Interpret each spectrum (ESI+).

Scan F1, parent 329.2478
67.054	739	C5H7+
79.054	490	C6H7+
81.070	967	C6H9+
91.054	569	C7H7+
93.070	999	C7H9+
95.085	739	C7H11+
105.070	600	C8H9+
107.085	705	C8H11+
109.101	482	C8H13+
117.070	469	C9H9+
119.086	762	C9H11+
121.101	762	C9H13+
130.159	431
131.086	685	C10H11+ (C12H22O2 lost)
133.101	755	C10H13+ (C12H20O2 lost)
135.117	505	C10H15+ (C12H18O2 lost)
145.101	570	C11H13+ (C11H20O2 lost)
147.117	540	C11H15+ (C11H18O2 lost)
159.117	526	C12H15+ (C10H18O2 lost)
161.132	422	C12H17+ (C10H16O2 lost)
173.133	422	C13H17+ (C9H16O2 lost)
329.247	405	C22H33O2+ (precursor)
Annotation: Composition C22H33O2+; not identified further. Class: Fatty Acyls. RT = 2.0 min

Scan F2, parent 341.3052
55.055	98	C4H7+
57.034	288	C3H5O+
57.070	999	C4H9+
58.073	86
67.054	140	C5H7+
69.070	170	C5H9+
71.086	732	C5H11+
72.089	68
81.070	216	C6H9+
83.086	142	C6H11+
85.101	400	C6H13+
86.104	49
89.060	51
95.086	303	C7H11+
96.089	41
97.101	102	C7H13+
103.075	37
109.101	120	C8H13+
111.117	29
123.117	37
130.159	221
131.163	34
Annotation: [M+H-H2O]+ of MG 18:0, C21H42O4. RT = 2.0 min

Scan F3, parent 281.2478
55.055	378	C4H7+
57.034	187	C3H5O+
57.070	324	C4H9+
61.029	165	C2H5O2+
67.054	336	C5H7+
69.034	476	C4H5O+
69.070	783	C5H9+
71.086	201	C5H11+
81.070	492	C6H9+
83.049	217	C5H7O+ (C13H26O lost)
83.086	538	C6H11+ (C12H22O2 lost)
85.028	174	C4H5O2+ (C14H28 lost)
93.070	167	C7H9+ (C11H24O2 lost)
95.086	544	C7H11+ (C11H22O2 lost)
97.101	442	C7H13+ (C11H20O2 lost)
107.085	999	C8H11+ (C10H22O2 lost)
109.101	347	C8H13+ (C10H20O2 lost)
119.086	210	C9H11+ (C9H22O2 lost)
121.101	161	C9H13+ (C9H20O2 lost)
133.101	181	C10H13+ (C8H20O2 lost)
135.080	589	C9H11O+ (C9H22O lost)
266.999	261
Annotation: Composition C18H33O2+; not identified further. RT = 2.0 min

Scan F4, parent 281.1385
55.054	165	C4H7+
57.034	169	C3H5O+
57.070	147	C4H9+
61.029	137	C2H5O2+
67.054	128	C5H7+
69.034	532	C4H5O+
69.070	257	C5H9+
71.086	88	C5H11+
81.070	193	C6H9+
83.049	175	C5H7O+ (C10H14O4 lost)
83.085	220	C6H11+ (C9H10O5 lost)
85.028	178	C4H5O2+ (C11H16O3 lost)
93.070	69	C7H9+ (C8H12O5 lost)
95.085	224	C7H11+ (C8H10O5 lost)
97.101	150	C7H13+ (C8H8O5 lost)
107.085	999	C8H11+ (C7H10O5 lost)
109.101	123	C8H13+ (C7H8O5 lost)
111.044	71	C6H7O2+ (C9H14O3 lost)
119.085	109	C9H11+ (C6H10O5 lost)
133.101	67	C10H13+ (C5H8O5 lost)
135.080	634	C9H11O+ (C6H10O4 lost)
266.999	66
Annotation: Composition C15H21O5+; not identified further. RT = 2.0 min.
Candidates for C15H22O6 [M+H-H2O]+, with the chance of each: Cc1ccc(C2OC(CO)C(O)C(C(O)CO)O2)cc1C 0.27 | Cc1ccc(C2OCC(O)C(C(O)C(O)CO)O2)cc1C 0.09 | Cc1ccc(C2OCC(O)C(C(O)C(O)CO)O2)c(C)c1 0.07 | other 0.57

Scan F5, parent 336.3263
55.054	467	C4H7+
57.034	137	C3H5O+
57.070	242	C4H9+
67.054	710	C5H7+
69.070	821	C5H9+
71.086	149	C5H11+
79.054	153	C6H7+
81.070	999	C6H9+
83.085	608	C6H11+
91.054	127	C7H7+
93.070	239	C7H9+
95.085	979	C7H11+
97.065	126	C6H9O+
97.101	408	C7H13+
105.070	140	C8H9+
107.085	212	C8H11+
109.101	507	C8H13+
119.085	140	C9H11+
121.101	243	C9H13+
123.117	211	C9H15+
133.101	163	C10H13+
135.117	151	C10H15+
Annotation: Composition C22H42NO+; not identified further. RT = 2.0 min

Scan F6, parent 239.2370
53.003	22
55.055	150	C4H7+ (C12H24O lost)
57.070	999	C4H9+ (C12H22O lost)
67.054	296	C5H7+ (C11H24O lost)
69.070	170	C5H9+ (C11H22O lost)
71.086	588	C5H11+ (C11H20O lost)
81.070	312	C6H9+ (C10H22O lost)
83.085	160	C6H11+ (C10H20O lost)
85.101	229	C6H13+ (C10H18O lost)
93.070	26
95.085	463	C7H11+ (C9H20O lost)
97.101	64	C7H13+ (C9H18O lost)
109.101	148	C8H13+ (C8H18O lost)
123.080	21
123.117	32
164.985	35
179.143	230
193.158	22
217.037	21
Annotation: Composition C16H31O+; not identified further. RT = 2.0 min

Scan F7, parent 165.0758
55.018	50	C3H3O+ (C3H10O4 lost)
55.054	128	C4H7+ (C2H6O5 lost)
57.034	119	C3H5O+ (C3H8O4 lost)
61.029	86	C2H5O2+ (C4H8O3 lost)
67.054	167	C5H7+ (CH6O5 lost)
69.034	999	C4H5O+ (C2H8O4 lost)
71.049	73	C4H7O+ (C2H6O4 lost)
73.028	66	C3H5O2+ (C3H8O3 lost)
81.070	157
83.049	400	C5H7O+ (CH6O4 lost)
85.028	406	C4H5O2+ (C2H8O3 lost)
87.044	63	C4H7O2+ (C2H6O3 lost)
95.086	222
99.044	52	C5H7O2+ (CH6O3 lost)
103.039	149	C4H7O3+ (C2H6O2 lost)
109.101	200
111.044	187	C6H7O2+ (3 H2O lost)
119.085	56
124.087	40
129.055	106	C6H9O3+ (2 H2O lost)
137.096	96
147.066	45	C6H11O4+ (H2O lost)
Annotation: Composition C6H13O5+; not identified further. RT = 2.0 min

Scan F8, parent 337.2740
55.055	361	C4H7+
57.070	615	C4H9+
67.054	325	C5H7+
69.070	999	C5H9+
71.086	455	C5H11+
81.070	553	C6H9+
83.086	941	C6H11+
85.101	229	C6H13+
86.060	134
93.070	262	C7H9+
95.086	564	C7H11+
97.065	225	C6H9O+
97.101	728	C7H13+
100.076	262
107.086	235	C8H11+
109.101	304	C8H13+
111.080	193	C7H11O+
111.117	243	C8H15+
114.091	215
121.101	298	C9H13+
135.117	283	C10H15+
149.133	171	C11H17+ (C10H20O3 lost)
Annotation: Composition C21H37O3+; not identified further. RT = 2.0 min

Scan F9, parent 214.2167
53.039	395	C4H5+ (C9H23NO lost)
55.054	45	C4H7+ (C9H21NO lost)
57.070	999	C4H9+ (C9H19NO lost)
67.054	45	C5H7+ (C8H21NO lost)
69.070	81	C5H9+ (C8H19NO lost)
71.086	593	C5H11+ (C8H17NO lost)
72.081	32
74.097	68	C4H12N+ (C9H16O lost)
81.033	42
81.070	100	C6H9+ (C7H19NO lost)
83.086	55	C6H11+ (C7H17NO lost)
85.101	223	C6H13+ (C7H15NO lost)
88.076	113	C4H10NO+ (C9H18 lost)
93.070	35
95.049	160
95.086	122	C7H11+ (C6H17NO lost)
105.045	73
107.085	34
141.000	767
158.027	172
159.117	47
214.216	806	C13H28NO+ (precursor)
Annotation: Ion C13H28NO+, likely [M+H]+ of C13H27NO; structure open. RT = 2.1 min

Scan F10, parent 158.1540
53.039	17
57.034	166	C3H5O+ (C6H15N lost)
57.070	195	C4H9+ (C5H11NO lost)
61.029	30
69.070	17
72.044	34	C3H6NO+ (C6H14 lost)
102.091	581	C5H12NO+ (C4H8 lost)
116.107	12
131.086	18
158.154	999	C9H20NO+ (precursor)
Annotation: Ion C9H20NO+, likely [M+H]+ of C9H19NO; structure open. RT = 2.1 min

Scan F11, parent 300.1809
55.018	484	C3H3O+
55.055	132	C4H7+
57.070	140	C4H9+
62.060	98	C2H8NO+
67.054	131	C5H7+
69.034	180	C4H5O+
69.070	999	C5H9+
79.054	112	C6H7+
81.070	123	C6H9+
83.049	112	C5H7O+
83.085	370	C6H11+
84.044	332	C4H6NO+
93.070	189	C7H9+
95.085	129	C7H11+
97.065	170	C6H9O+
102.055	164	C4H8NO2+ (C11H18O3 lost)
107.085	308	C8H11+ (C7H15NO5 lost)
130.050	391	C5H8NO3+ (C10H18O2 lost)
135.080	94	C9H11O+ (C6H15NO4 lost)
135.117	124	C10H15+ (C5H11NO5 lost)
148.060	182	C5H10NO4+ (C10H16O lost)
153.127	92	C10H17O+ (C5H9NO4 lost)
Annotation: Composition C15H26NO5+; not identified further. Class: Carboxylic acids and derivatives. RT = 2.1 min

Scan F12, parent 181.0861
55.018	65	C3H3O+ (C7H10O2 lost)
67.054	117	C5H7+ (C5H6O3 lost)
79.054	105	C6H7+ (C4H6O3 lost)
81.070	80	C6H9+ (C4H4O3 lost)
83.085	64	C6H11+ (C4H2O3 lost)
91.054	50	C7H7+ (C3H6O3 lost)
93.070	201	C7H9+ (C3H4O3 lost)
95.085	53	C7H11+ (C3H2O3 lost)
107.085	117	C8H11+ (C2H2O3 lost)
109.101	46	C8H13+ (C2O3 lost)
111.080	105	C7H11O+ (C3H2O2 lost)
117.070	54	C9H9+ (CH2O2 + H2O lost)
121.101	99
123.080	211	C8H11O+ (C2H2O2 lost)
127.012	83
135.080	999	C9H11O+ (CH2O2 lost)
136.084	47
139.075	91	C8H11O2+ (C2H2O lost)
153.091	197	C9H13O2+ (CO lost)
165.070	52
166.078	112
181.086	117	C10H13O3+ (precursor)
Annotation: Composition C10H13O3+; not identified further. RT = 2.2 min

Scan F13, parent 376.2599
57.070	495	C4H9+
125.071	22
126.055	39	C6H8NO2+
208.144	27
209.128	313	C11H17N2O2+ (C10H17NO lost)
210.112	40	C11H16NO3+ (C10H18N2 lost)
210.132	23
217.272	24
218.129	102	C12H16N3O+ (C9H18O2 lost)
219.112	49	C12H15N2O2+ (C9H19NO lost)
274.191	19
275.175	160	C16H23N2O2+ (C5H11NO lost)
276.179	17
292.202	378	C16H26N3O2+ (C5H8O lost)
293.185	316
294.188	25
302.186	728	C17H24N3O2+ (C4H10O lost)
303.189	69
343.226	16
358.248	47	C21H32N3O2+ (H2O lost)
376.259	999	C21H34N3O3+ (precursor)
Annotation: Composition C21H34N3O3+; not identified further. Class: Benzene and substituted derivatives. RT = 2.2 min

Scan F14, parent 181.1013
55.018	43
67.054	63	C5H7+ (C9H6 lost)
70.942	37
79.054	54	C6H7+ (C8H6 lost)
81.070	38
93.070	115	C7H9+ (C7H4 lost)
107.085	56
111.080	50
111.968	50
117.070	33
121.101	66
123.080	196
135.080	350
139.075	50
141.070	111	C11H9+ (C3H4 lost)
153.070	129	C12H9+ (C2H4 lost)
153.091	107
165.070	495	C13H9+ (CH4 lost)
166.078	999	C13H10+•
167.081	65
179.085	122
181.101	598	C14H13+ (precursor)
Annotation: Composition C14H13+; not identified further. RT = 2.2 min

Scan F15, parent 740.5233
55.054	237	C4H7+
57.070	999	C4H9+
67.054	700	C5H7+
69.070	395	C5H9+
71.086	832	C5H11+
79.054	492	C6H7+
81.070	810	C6H9+
83.085	376	C6H11+
85.101	531	C6H13+
91.054	802	C7H7+
93.070	499	C7H9+
95.085	985	C7H11+
97.101	183	C7H13+
105.070	486	C8H9+
107.085	193	C8H11+
109.101	397	C8H13+
119.085	444	C9H11+
121.101	161	C9H13+
123.117	150	C9H15+
131.085	150	C10H11+
133.101	281	C10H13+
313.273	224	C19H37O3+
Annotation: [M+H]+ of PE 36:4, C41H74NO8P. RT = 2.2 min

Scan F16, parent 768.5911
60.081	62	C3H10N+
86.096	285	C5H12N+
104.107	23
125.000	139	C2H6O4P+
184.073	999	C5H15NO4P+
185.077	37
Annotation: Lipid: PC O-36:4 (C44H82NO7P, [M+H]+). RT = 2.4 min

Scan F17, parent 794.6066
60.081	62	C3H10N+
86.096	289	C5H12N+
104.107	26
125.000	140	C2H6O4P+
184.073	999	C5H15NO4P+
185.077	41
Annotation: Lipid: PC O-38:5 (C46H84NO7P, [M+H]+). RT = 2.4 min

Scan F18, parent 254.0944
67.054	111	C5H7+ (C8H10ClNO2 lost)
113.964	59
125.015	999	C7H6Cl+ (C6H11NO2 lost)
126.019	26
131.974	25
138.995	25
141.010	29
151.031	30
152.026	23
163.031	145	C10H8Cl+ (C3H9NO2 lost)
165.011	47	C9H6ClO+ (C4H11NO lost)
165.047	26
179.062	578	C11H12Cl+ (C2H5NO2 lost)
180.066	33
189.047	89	C12H10Cl+ (CH7NO2 lost)
200.107	59	C13H14NO+ (H3ClO lost)
201.115	32
207.057	415	C12H12ClO+ (CH5NO lost)
208.061	27
208.089	51	C12H15ClN+ (CH2O2 lost)
236.083	76	C13H15ClNO+ (H2O lost)
Annotation: Composition C13H17ClNO2+; not identified further. Class: Benzene and substituted derivatives. RT = 2.7 min

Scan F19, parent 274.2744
55.054	22	C4H7+
57.070	61	C4H9+
67.054	28	C5H7+
69.070	53	C5H9+
70.065	71
71.086	31	C5H11+
81.070	89	C6H9+ (C10H27NO2 lost)
83.086	20	C6H11+ (C10H25NO2 lost)
85.101	18	C6H13+ (C10H23NO2 lost)
88.076	198
95.086	94	C7H11+ (C9H25NO2 lost)
102.091	58
106.086	147
119.086	30
133.101	16
135.117	28	C10H15+ (C6H21NO2 lost)
137.133	98	C10H17+ (C6H19NO2 lost)
161.133	49
169.104	30
230.248	19	C14H32NO+ (C2H4O lost)
256.263	156	C16H34NO+ (H2O lost)
274.274	999	C16H36NO2+ (precursor)
Annotation: Composition C16H36NO2+; not identified further. RT = 3.7 min

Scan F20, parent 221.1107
58.065	47	C3H8N+ (C9H9NS lost)
75.026	14	C3H7S+ (C9H10N2 lost)
90.037	311	C3H8NS+ (C9H9N lost)
91.041	19
100.021	15	C4H6NS+ (*C1=NCCCS1)
147.091	32	C9H11N2+ (C3H6S lost)
164.053	37	C9H10NS+ (C3H7N lost)
165.056	7
221.111	999	C12H17N2S+ (precursor)
Annotation: C12H16N2S, seen as [M+H]+. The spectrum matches Xylazine, Cc1cccc(C)c1NC1=NCCCS1 (MSI level 2). (Benzenoids > Benzene and substituted derivatives). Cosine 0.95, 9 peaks. RT = 4.4 min

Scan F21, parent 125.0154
69.045	12
83.060	9
89.039	123	C7H5+ (HCl lost)
99.000	37	C5H4Cl+ (C2H2 lost)
125.015	999	C7H6Cl+ (precursor)
Annotation: Composition C7H6Cl+; not identified further. RT = 4.7 min

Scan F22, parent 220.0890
58.065	9
90.037	71
125.015	68	C7H6Cl+ (C6H9N lost)
128.062	23
147.092	10
149.015	78	C9H6Cl+ (C4H9N lost)
152.026	97	C8H7ClN+ (C5H8 lost)
153.070	49
154.042	10
154.078	36
155.085	13
156.094	44	C12H12+•
157.088	22
163.031	399	C10H8Cl+ (C3H7N lost)
164.034	17
184.112	14
185.120	32
189.047	59	C12H10Cl+ (CH5N lost)
191.062	66	C12H12Cl+ (CH3N lost)
192.057	25	C11H11ClN+ (C2H4 lost)
220.089	999	C13H15ClN+ (precursor)
Annotation: Composition C13H15ClN+; not identified further. Class: Benzene and substituted derivatives. RT = 4.8 min

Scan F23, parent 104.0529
56.050	436	C3H6N+ (CH4S lost)
58.065	32
61.011	999	C2H5S+ (C2H5N lost)
Annotation: Composition C4H10NS+; not identified further. Possibly formed in the source. RT = 7.0 min

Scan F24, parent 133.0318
58.995	49	C2H3S+ (C3H6O2 lost)
61.011	627	C2H5S+ (C3H4O2 lost)
75.026	31
85.011	52	C4H5S+ (CH4O2 lost)
85.028	147	C4H5O2+ (CH4S lost)
87.026	999	C4H7S+ (CH2O2 lost)
105.001	62	C3H5O2S+ (C2H4 lost)
133.031	352	C5H9O2S+ (precursor)
Annotation: Ion C5H9O2S+, likely [M+H]+ of C5H8O2S; structure open. Class: Lactones. RT = 7.0 min.
Candidates for C5H8O2S [M+H]+, with the chance of each: 3-methylsulfanyloxolan-2-one, CSC1CCOC1=O 0.42 | other 0.58

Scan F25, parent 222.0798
85.028	471	C4H5O2+ (C4H11NO2S lost)
99.044	112	C5H7O2+ (C3H9NO2S lost)
127.039	109	C6H7O3+ (C2H9NOS lost)
145.050	999	C6H9O4+ (C2H7NS lost)
146.053	29
205.053	28
Annotation: Ion C8H16NO4S+; neutral C8H15NO4S, RDBE 2; structure open. RT = 7.5 min

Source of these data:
Sample origin: Mus musculus
Preparation in this study: Untargeted LC-MS/MS in positive mode with inclusion-list MS2; plasma and retina extracts from newborn mice.
Method: positive mode LC-MS/MS
Study: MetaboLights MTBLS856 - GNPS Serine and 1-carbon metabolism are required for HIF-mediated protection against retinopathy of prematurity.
